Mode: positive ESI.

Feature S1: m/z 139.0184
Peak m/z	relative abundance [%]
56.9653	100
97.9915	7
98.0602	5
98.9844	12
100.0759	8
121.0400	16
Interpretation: No annotation. It comes off at 2.8 min.

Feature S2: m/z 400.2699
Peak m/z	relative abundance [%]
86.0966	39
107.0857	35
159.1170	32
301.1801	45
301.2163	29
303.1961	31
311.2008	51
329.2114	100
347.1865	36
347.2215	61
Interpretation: Ion formula C21H38NO6+; adduct and structure open. It comes off at 2.9 min.
Fragment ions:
  107.0857: C8H11+
  159.1170: C12H15+
  301.1801: C19H25O3+ (loss of C2H13NO3)
  301.2163: C20H29O2+ (loss of CH9NO4)
  303.1961: C19H27O3+ (loss of C2H11NO3)
  311.2008: C21H27O2+ (loss of H11NO4)
  329.2114: C21H29O3+ (loss of H9NO3)
  347.2215: C21H31O4+ (loss of 2 H2O + NH3)

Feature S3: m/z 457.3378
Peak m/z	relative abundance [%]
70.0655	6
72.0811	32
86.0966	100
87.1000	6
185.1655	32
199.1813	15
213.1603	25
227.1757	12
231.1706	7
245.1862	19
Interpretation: Ion formula C23H45N4O5+; adduct and structure open. It comes off at 2.9 min.
Fragment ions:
  70.0655: C4H8N+
  72.0811: C4H10N+
  86.0966: C5H12N+
  185.1655: C10H21N2O+
  199.1813: C11H23N2O+
  213.1603: C11H21N2O2+
  227.1757: C12H23N2O2+
  231.1706: C11H23N2O3+
  245.1862: C12H25N2O3+

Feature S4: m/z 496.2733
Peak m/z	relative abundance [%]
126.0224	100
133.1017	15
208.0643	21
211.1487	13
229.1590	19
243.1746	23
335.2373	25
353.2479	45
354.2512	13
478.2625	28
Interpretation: Ion C26H42NO6S+, likely [M+H]+ of C26H41NO6S; structure open. Class: Steroids and steroid derivatives. It comes off at 2.8 min.
Structure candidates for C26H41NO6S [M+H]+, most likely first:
  CC(CCC(=O)NCCS(=O)(=O)O)C1CCC2C3CCC4CC(=O)CCC4(C)C3=CC(O)C12C (in silico) (12%)
  CC(CCC(=O)NCCS(=O)(=O)O)C1CCC2C3CC(O)C4=CC(=O)CCC4(C)C3CCC12C (in silico) (4%)
  other (84%)
Fragment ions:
  126.0224: C2H8NO3S+
  133.1017: C10H13+
  208.0643: C7H14NO4S+
  211.1487: C16H19+
  229.1590: C16H21O+
  243.1746: C17H23O+
  335.2373: C24H31O+
  353.2479: C24H33O2+
  478.2625: C26H40NO5S+ (loss of H2O)

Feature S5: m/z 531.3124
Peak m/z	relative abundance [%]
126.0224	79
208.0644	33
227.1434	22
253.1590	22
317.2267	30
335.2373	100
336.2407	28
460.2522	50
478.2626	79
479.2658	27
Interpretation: Ion C26H47N2O7S+, likely [M+NH4]+ of C26H43NO7S; structure open. Class: Steroids and steroid derivatives. It comes off at 2.9 min.
Structure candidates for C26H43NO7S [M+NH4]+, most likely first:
  7-oxo-taurodeoxycholate, CC(CCC(=O)NCCS(=O)(=O)O)C1CCC2C3C(=O)CC4CC(O)CCC4(C)C3CC(O)C12C (44%)
  other (56%)
Fragment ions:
  126.0224: C2H8NO3S+
  208.0644: C7H14NO4S+
  227.1434: C16H19O+
  460.2522: C26H38NO4S+ (loss of H9NO3)
  478.2626: C26H40NO5S+ (loss of 2 H2O + NH3)

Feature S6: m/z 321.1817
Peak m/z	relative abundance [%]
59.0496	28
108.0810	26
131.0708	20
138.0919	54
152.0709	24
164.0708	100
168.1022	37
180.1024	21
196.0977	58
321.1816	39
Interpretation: Tentative composition C17H25N2O4+. Another ion of the same compound would help confirm this. It comes off at 2.8 min.
Fragment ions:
  59.0496: C3H7O+
  108.0810: C7H10N+
  131.0708: C6H11O3+
  138.0919: C8H12NO+
  152.0709: C8H10NO2+
  164.0708: C9H10NO2+
  168.1022: C9H14NO2+
  180.1024: C10H14NO2+
  196.0977: C10H14NO3+
  321.1816: C17H25N2O4+ precursor

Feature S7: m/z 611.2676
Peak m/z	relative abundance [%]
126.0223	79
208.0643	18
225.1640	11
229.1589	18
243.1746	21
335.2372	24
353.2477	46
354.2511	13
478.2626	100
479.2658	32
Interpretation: Ion C26H47N2O10S2+, likely [M+NH4]+ of C26H43NO10S2; structure open. Class: Steroids and steroid derivatives. It comes off at 2.8 min.
Structure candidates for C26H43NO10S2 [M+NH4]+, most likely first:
  Taurocholenate sulfate, CC(C=CC(=O)NCCS(=O)(=O)O)C1CCC2C3C(O)CC4CC(OS(=O)(=O)O)CCC4(C)C3CC(O)C12C (10%)
  CC(CCC(=O)NCCS(=O)(=O)O)C1CCC2C3C(OS(=O)(=O)O)CC4CC(=O)CCC4(C)C3CC(O)C12C (in silico) (7%)
  CC(CCC(=O)NCCS(=O)(=O)O)C1CCC2C3C(O)CC4CC(=O)CCC4(C)C3CC(OS(=O)(=O)O)C12C (in silico) (4%)
  other (79%)
Fragment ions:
  126.0223: C2H8NO3S+
  208.0643: C7H14NO4S+
  225.1640: C17H21+
  229.1589: C16H21O+
  243.1746: C17H23O+

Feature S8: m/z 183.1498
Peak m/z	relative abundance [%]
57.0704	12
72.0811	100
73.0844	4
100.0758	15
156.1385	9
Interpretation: Ion formula C10H19N2O+; adduct and structure open. It comes off at 2.9 min.
Fragment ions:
  57.0704: C4H9+
  72.0811: C4H10N+
  100.0758: C5H10NO+ (loss of C5H9N)
  156.1385: C9H18NO+ (loss of HCN)

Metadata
Source: Mus musculus
MS platform: Q-Exactive
Study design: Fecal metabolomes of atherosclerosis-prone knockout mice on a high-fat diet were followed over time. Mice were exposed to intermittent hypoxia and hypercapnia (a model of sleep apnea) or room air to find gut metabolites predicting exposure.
This injection: material: feces
Dataset: assorted dataset
